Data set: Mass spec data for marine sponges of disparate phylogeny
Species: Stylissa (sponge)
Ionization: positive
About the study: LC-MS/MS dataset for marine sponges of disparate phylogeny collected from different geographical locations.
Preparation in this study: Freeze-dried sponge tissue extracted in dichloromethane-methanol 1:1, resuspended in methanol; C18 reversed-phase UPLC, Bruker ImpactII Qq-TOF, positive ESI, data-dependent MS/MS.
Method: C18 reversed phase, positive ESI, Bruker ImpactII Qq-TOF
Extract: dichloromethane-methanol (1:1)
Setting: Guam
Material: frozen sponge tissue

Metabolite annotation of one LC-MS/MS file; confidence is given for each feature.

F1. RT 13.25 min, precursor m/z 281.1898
105.0696 215 C8H9+
119.0856 256 C9H11+
128.0619 126 C10H8+•
133.1009 510 C10H13+
141.0694 112 C11H9+
142.0774 362 C11H10+•
143.0854 567 C11H11+
144.0889 119
156.0931 622 C12H12+•
157.1004 697 C12H13+
158.1065 205
161.0956 827 C11H13O+
169.1004 187 C13H13+
170.1085 174 C13H14+•
171.1163 999 C13H15+
172.1203 121
173.1323 229 C13H17+
184.1243 286 C14H16+•
189.1268 494 C13H17O+ (C7H8 lost)
199.1482 263 C15H19+ (C5H6O lost)
263.1792 206 C20H23+ (H2O lost)
281.1891 181 precursor
Assignment: Ion formula C20H25O+; adduct and structure open. (p = 1.00)

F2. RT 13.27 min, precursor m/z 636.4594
86.0967 41 C5H12N+
124.9994 45 C2H6O4P+
184.0728 999 C5H15NO4P+
185.0759 55
636.4591 335 precursor
Assignment: phosphatidylcholine; PC 25:0; C33H66NO8P; [M+H]+. Only the total of carbons and double bonds is known.

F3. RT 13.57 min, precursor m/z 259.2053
91.0546 168 C7H7+
93.0697 167 C7H9+
105.0698 390 C8H9+
107.0857 236 C8H11+
111.0804 283 C7H11O+
119.0853 579 C9H11+
121.1008 158 C9H13+
123.1162 269 C9H15+
133.1010 373 C10H13+
135.0799 271 C9H11O+
145.1011 338 C11H13+
147.1162 232 C11H15+
159.1165 248 C12H15+
161.1321 498 C12H17+ (C6H10O lost)
171.1166 187 C13H15+ (C5H12O lost)
175.1478 925 C13H19+ (C5H8O lost)
176.1522 207
185.1326 155 C14H17+ (C4H10O lost)
201.1630 250 C15H21+ (C3H6O lost)
241.1949 177 C18H25+ (H2O lost)
257.2669 158
259.2049 999 precursor
Assignment: Ion formula C18H27O+; adduct and structure open. (p = 1.00)

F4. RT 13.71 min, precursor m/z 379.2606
98.9841 780 H4O4P+
155.0100 999 C3H8O5P+
156.0134 30
379.2607 205 precursor
Assignment: Ion C19H40O5P+, likely [M+H]+ of C19H39O5P; structure open. (p = 0.97)

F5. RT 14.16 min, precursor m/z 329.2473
79.0546 80 C6H7+
81.0701 88 C6H9+
91.0546 138 C7H7+
93.0700 145 C7H9+
95.0857 107 C7H11+
105.0703 154 C8H9+
107.0856 97 C8H11+
109.1012 80 C8H13+
117.0700 102 C9H9+
119.0854 142 C9H11+
121.1012 125 C9H13+
131.0855 116 C10H11+
133.1012 113 C10H13+
135.1163 67 C10H15+
145.1008 114 C11H13+
147.1166 86 C11H15+
159.1174 63 C12H15+
161.1322 91 C12H17+
175.1483 63 C13H19+
311.2366 87 C22H31O+ (H2O lost)
313.2738 66
329.2476 999 precursor
Assignment: Ion formula C22H33O2+; adduct and structure open. Class: Fatty Acyls. (p = 1.00)

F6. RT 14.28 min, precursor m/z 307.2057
91.0544 194 C7H7+
93.0697 237 C7H9+
95.0493 143 C6H7O+
97.0647 222 C6H9O+
105.0698 286 C8H9+
119.0853 268 C9H11+
131.0852 173 C10H11+
133.1009 999 C10H13+
134.1044 114
142.0777 119 C11H10+•
143.0852 270 C11H11+
145.1009 196 C11H13+
157.1008 318 C12H13+
158.1081 221 C12H14+•
159.1161 248 C12H15+
169.1008 192 C13H13+
171.1162 212 C13H15+
173.1317 303 C13H17+
199.1478 113 C15H19+
251.1786 122 C19H23+ (C3H4O lost)
305.2469 355
307.2049 152 precursor
Assignment: Ion formula C22H27O+; adduct and structure open. (p = 0.99)

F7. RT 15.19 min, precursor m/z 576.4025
81.0701 53 C6H9+
83.0857 41 C6H11+
95.0853 93 C7H11+
97.1006 42 C7H13+
104.1071 102 C5H14NO+
109.1008 59 C8H13+
119.0856 39
121.1013 41 C9H13+
123.1165 30
129.0546 128 C6H9O3+
133.1006 79 C10H13+
343.3353 37
404.3890 37
435.3833 999 C28H51O3+
436.3863 288
437.3896 54
517.2223 53
574.4689 94
576.4033 173 precursor
Assignment: Ion C30H59NO7P+, likely [M+H]+ of C30H58NO7P; structure open. (p = 0.96)

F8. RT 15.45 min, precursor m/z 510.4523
85.0285 478 C4H5O2+
86.0311 25
144.1020 45 C7H14NO2+
508.4371 34
510.4514 999 precursor
Assignment: Ion formula C31H60NO4+; adduct and structure open. Class: Fatty Acyls. (p = 0.98)
